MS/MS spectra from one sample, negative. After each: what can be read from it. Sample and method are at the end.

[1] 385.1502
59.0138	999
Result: Composition C18H25O9-; not identified further. Confidence 0.98. Energy setting: 27.5.
Peak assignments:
59.0138: C2H3O2-

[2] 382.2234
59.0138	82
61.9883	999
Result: Composition C20H32NO6-; not identified further. Confidence 0.94. Energy setting: 27.5.
Peak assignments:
59.0138: C2H3O2-

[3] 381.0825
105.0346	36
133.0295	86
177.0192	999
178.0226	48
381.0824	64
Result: Likely formula C17H18O10 ([M-H]-, ion C17H17O10-). Confidence 0.99. Energy setting: 27.5.
Peak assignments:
133.0295: C8H5O2-
177.0192: C9H5O4-
381.0824: C17H17O10- (precursor)
Chance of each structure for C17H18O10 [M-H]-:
CC(=O)OCC1OC(Oc2cc3oc(=O)ccc3cc2O)C(O)C(O)C1O (in silico) (0.09)
CC(=O)OCC1OC(Oc2c(O)ccc3ccc(=O)oc23)C(O)C(O)C1O (0.04)
something else (0.87)

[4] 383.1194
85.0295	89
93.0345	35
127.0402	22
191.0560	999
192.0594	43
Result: Composition C14H23O12-; not identified further. Confidence 1.00. Energy setting: 27.5.
Peak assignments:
85.0295: C4H5O2-
191.0560: C7H11O6-

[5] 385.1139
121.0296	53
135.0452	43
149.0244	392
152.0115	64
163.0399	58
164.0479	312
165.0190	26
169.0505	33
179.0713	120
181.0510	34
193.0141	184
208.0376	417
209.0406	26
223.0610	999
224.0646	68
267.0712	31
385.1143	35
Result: Likely formula C17H22O10 ([M-H]-, ion C17H21O10-). Confidence 0.99. Energy setting: 27.5.
Peak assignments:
121.0296: C7H5O2-
135.0452: C8H7O2-
149.0244: C8H5O3-
163.0399: C9H7O3-
164.0479: C9H8O3-•
179.0713: C10H11O3-
193.0141: C9H5O5-
208.0376: C10H8O5-•
223.0610: C11H11O5-
385.1143: C17H21O10- (precursor)
Chance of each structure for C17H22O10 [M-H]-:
Sinapic acid O-glucoside, COc1cc(C=CC(=O)O)cc(OC)c1OC1OC(CO)C(O)C(O)C1O (0.49)
Sinapoylhexoside, COc1cc(C=CC(=O)OC2OC(CO)C(O)C(O)C2O)cc(OC)c1O (0.16)
something else (0.35)

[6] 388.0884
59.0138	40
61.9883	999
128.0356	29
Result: Best ion formula, uncertain: C15H18NO11-. Confidence 0.59. Energy setting: 27.5.
Peak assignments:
59.0138: C2H3O2-

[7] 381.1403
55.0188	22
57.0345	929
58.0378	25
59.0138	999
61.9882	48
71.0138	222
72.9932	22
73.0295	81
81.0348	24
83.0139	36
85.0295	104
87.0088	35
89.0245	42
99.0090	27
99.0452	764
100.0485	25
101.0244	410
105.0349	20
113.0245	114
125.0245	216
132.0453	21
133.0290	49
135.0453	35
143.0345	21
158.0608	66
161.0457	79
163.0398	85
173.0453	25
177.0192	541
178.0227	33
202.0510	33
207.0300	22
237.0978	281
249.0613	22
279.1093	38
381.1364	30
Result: Likely formula C15H26O11 ([M-H]-, ion C15H25O11-). Confidence 0.94. Energy setting: 27.5.
Peak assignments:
57.0345: C3H5O-
59.0138: C2H3O2-
71.0138: C3H3O2-
73.0295: C3H5O2-
85.0295: C4H5O2-
89.0245: C3H5O3-
99.0452: C5H7O2-
101.0244: C4H5O3-
113.0245: C5H5O3-
125.0245: C6H5O3-
161.0457: C6H9O5-
163.0398: C9H7O3-
177.0192: C9H5O4-

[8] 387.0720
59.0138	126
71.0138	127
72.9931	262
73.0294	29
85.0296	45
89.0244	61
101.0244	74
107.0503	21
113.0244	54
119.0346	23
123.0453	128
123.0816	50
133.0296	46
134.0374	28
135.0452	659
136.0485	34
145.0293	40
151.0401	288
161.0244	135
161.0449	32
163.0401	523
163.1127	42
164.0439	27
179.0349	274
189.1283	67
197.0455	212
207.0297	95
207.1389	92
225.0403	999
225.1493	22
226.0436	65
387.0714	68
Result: Likely formula C19H16O9 ([M-H]-, ion C19H15O9-). Confidence 1.00. Energy setting: 27.5.
Peak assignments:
59.0138: C2H3O2-
71.0138: C3H3O2-
72.9931: C2HO3-
85.0296: C4H5O2-
89.0244: C3H5O3-
101.0244: C4H5O3-
113.0244: C5H5O3-
123.0453: C7H7O2-
133.0296: C8H5O2-
135.0452: C8H7O2-
145.0293: C9H5O2-
151.0401: C8H7O3-
161.0244: C9H5O3-
163.0401: C9H7O3-
179.0349: C9H7O4-
197.0455: C9H9O5-
207.0297: C10H7O5-
225.0403: C10H9O6-
387.0714: C19H15O9- (precursor)

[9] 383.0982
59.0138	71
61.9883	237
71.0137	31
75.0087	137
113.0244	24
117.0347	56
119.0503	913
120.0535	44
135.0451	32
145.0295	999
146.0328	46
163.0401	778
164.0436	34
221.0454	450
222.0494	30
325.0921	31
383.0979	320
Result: Composition C17H19O10-; not identified further. Confidence 1.00. Energy setting: 27.5.
Peak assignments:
59.0138: C2H3O2-
75.0087: C2H3O3-
117.0347: C8H5O-
119.0503: C8H7O-
145.0295: C9H5O2-
163.0401: C9H7O3-
221.0454: C11H9O5-
383.0979: C17H19O10- (precursor)

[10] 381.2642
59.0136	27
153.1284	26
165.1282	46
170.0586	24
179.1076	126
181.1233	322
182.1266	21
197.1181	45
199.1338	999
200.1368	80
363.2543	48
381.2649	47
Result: Composition C22H37O5-; not identified further. Confidence 1.00. Energy setting: 27.5.
Peak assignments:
165.1282: C11H17O-
179.1076: C11H15O2-
181.1233: C11H17O2-
197.1181: C11H17O3-
199.1338: C11H19O3-
363.2543: C22H35O4- (H2O lost)
381.2649: C22H37O5- (precursor)

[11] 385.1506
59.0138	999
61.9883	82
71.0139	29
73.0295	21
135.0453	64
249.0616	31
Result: Composition C18H25O9-; not identified further. Confidence 0.98. Energy setting: 27.5.
Peak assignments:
59.0138: C2H3O2-
135.0453: C8H7O2-

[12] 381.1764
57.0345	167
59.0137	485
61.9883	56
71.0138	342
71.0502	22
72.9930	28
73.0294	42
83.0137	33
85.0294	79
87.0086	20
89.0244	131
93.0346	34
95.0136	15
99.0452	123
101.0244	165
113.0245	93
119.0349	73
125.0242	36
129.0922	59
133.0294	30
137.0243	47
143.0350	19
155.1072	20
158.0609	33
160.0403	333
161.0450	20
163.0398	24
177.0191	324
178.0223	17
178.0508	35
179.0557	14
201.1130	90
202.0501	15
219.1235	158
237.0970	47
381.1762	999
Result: Composition C16H29O10-; not identified further. Confidence 1.00. Energy setting: 27.5.
Peak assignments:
57.0345: C3H5O-
59.0137: C2H3O2-
71.0138: C3H3O2-
71.0502: C4H7O-
72.9930: C2HO3-
73.0294: C3H5O2-
83.0137: C4H3O2-
85.0294: C4H5O2-
87.0086: C3H3O3-
89.0244: C3H5O3-
93.0346: C6H5O-
99.0452: C5H7O2-
101.0244: C4H5O3-
113.0245: C5H5O3-
119.0349: C4H7O4-
125.0242: C6H5O3-
129.0922: C7H13O2-
133.0294: C8H5O2-
137.0243: C7H5O3-
163.0398: C9H7O3-
177.0191: C9H5O4-
201.1130: C10H17O4-
381.1762: C16H29O10- (precursor)

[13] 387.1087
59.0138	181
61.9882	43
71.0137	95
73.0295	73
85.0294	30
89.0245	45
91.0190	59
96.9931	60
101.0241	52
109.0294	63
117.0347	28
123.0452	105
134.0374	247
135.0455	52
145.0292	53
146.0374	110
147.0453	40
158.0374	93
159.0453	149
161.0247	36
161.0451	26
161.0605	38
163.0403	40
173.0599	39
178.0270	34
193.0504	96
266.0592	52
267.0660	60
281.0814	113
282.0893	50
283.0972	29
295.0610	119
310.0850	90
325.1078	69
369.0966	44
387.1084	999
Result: Composition C20H19O8-; not identified further. Confidence 1.00. Energy setting: 27.5.
Peak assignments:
59.0138: C2H3O2-
71.0137: C3H3O2-
73.0295: C3H5O2-
85.0294: C4H5O2-
89.0245: C3H5O3-
96.9931: C4HO3-
101.0241: C4H5O3-
109.0294: C6H5O2-
117.0347: C8H5O-
123.0452: C7H7O2-
134.0374: C8H6O2-•
135.0455: C8H7O2-
145.0292: C9H5O2-
146.0374: C9H6O2-•
147.0453: C9H7O2-
158.0374: C10H6O2-•
159.0453: C10H7O2-
161.0247: C9H5O3-
161.0451: C6H9O5-
161.0605: C10H9O2-
163.0403: C9H7O3-
178.0270: C9H6O4-•
193.0504: C10H9O4-
266.0592: C16H10O4-•
310.0850: C18H14O5-•
387.1084: C20H19O8- (precursor)

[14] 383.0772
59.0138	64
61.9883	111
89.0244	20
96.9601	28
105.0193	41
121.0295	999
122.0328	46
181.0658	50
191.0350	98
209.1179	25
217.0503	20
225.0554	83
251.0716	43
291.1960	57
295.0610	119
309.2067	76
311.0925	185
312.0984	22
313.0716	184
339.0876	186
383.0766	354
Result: Composition C20H15O8-; not identified further. Confidence 0.98. Energy setting: 27.5.
Peak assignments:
59.0138: C2H3O2-
105.0193: C3H5O4-
121.0295: C7H5O2-
181.0658: C13H9O-
191.0350: C10H7O4-
251.0716: C16H11O3-
339.0876: C19H15O6- (CO2 lost)
383.0766: C20H15O8- (precursor)

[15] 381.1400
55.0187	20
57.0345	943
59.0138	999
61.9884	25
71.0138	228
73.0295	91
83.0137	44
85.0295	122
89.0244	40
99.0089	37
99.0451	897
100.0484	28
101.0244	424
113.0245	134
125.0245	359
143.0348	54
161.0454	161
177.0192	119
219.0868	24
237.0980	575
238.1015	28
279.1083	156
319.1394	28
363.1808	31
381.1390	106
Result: Likely formula C15H26O11 ([M-H]-, ion C15H25O11-). Confidence 0.97. Energy setting: 27.5.
Peak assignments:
57.0345: C3H5O-
59.0138: C2H3O2-
71.0138: C3H3O2-
73.0295: C3H5O2-
83.0137: C4H3O2-
85.0295: C4H5O2-
89.0244: C3H5O3-
99.0451: C5H7O2-
101.0244: C4H5O3-
113.0245: C5H5O3-
125.0245: C6H5O3-
143.0348: C6H7O4-
161.0454: C6H9O5-
177.0192: C9H5O4-
237.0980: C9H17O7-
381.1390: C15H25O11- (precursor)

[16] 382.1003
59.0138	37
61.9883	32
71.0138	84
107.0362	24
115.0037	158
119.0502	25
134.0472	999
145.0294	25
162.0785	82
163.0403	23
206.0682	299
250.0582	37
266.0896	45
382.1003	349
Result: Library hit: S-N6-succinyladenosine; C14H17N5O8; [M-H]-; O=C(O)CC(Nc1ncnc2c1ncn2C1OC(CO)C(O)C1O)C(=O)O. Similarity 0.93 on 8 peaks. Energy setting: 27.5.
Peak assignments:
71.0138: C3H3O2-
115.0037: C4H3O4- from *C(CC(=O)O)C(=O)O
382.1003: C14H16N5O8- (precursor)

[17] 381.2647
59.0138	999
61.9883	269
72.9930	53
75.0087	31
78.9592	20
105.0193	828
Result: Best ion formula, uncertain: C22H37O5-. Confidence 0.86. Energy setting: 27.5.
Peak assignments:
59.0138: C2H3O2-
72.9930: C2HO3-
105.0193: C3H5O4-

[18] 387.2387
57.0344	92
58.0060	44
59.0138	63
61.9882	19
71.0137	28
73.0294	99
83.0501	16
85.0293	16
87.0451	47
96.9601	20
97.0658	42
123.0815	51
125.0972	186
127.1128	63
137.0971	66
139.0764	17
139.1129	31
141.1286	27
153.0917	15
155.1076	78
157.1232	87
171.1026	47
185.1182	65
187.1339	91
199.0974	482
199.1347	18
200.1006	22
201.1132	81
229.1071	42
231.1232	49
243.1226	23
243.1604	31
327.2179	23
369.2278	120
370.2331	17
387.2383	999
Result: Likely formula C20H36O7 ([M-H]-, ion C20H35O7-). Confidence 0.97. Energy setting: 27.5.
Peak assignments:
57.0344: C3H5O-
59.0138: C2H3O2-
71.0137: C3H3O2-
73.0294: C3H5O2-
87.0451: C4H7O2-
97.0658: C6H9O-
123.0815: C8H11O-
125.0972: C8H13O-
127.1128: C8H15O-
137.0971: C9H13O-
139.1129: C9H15O-
141.1286: C9H17O-
155.1076: C9H15O2-
157.1232: C9H17O2-
171.1026: C9H15O3-
185.1182: C10H17O3-
187.1339: C10H19O3-
199.0974: C10H15O4-
201.1132: C10H17O4-
243.1604: C13H23O4-
327.2179: C18H31O5- (C2H4O2 lost)
387.2383: C20H35O7- (precursor)

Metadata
Source given for the study: Canna indica
Mass spectrometer: Q Exactive
Project: Reference metabolome of Canna indica, several tissues, redundant spectra removed
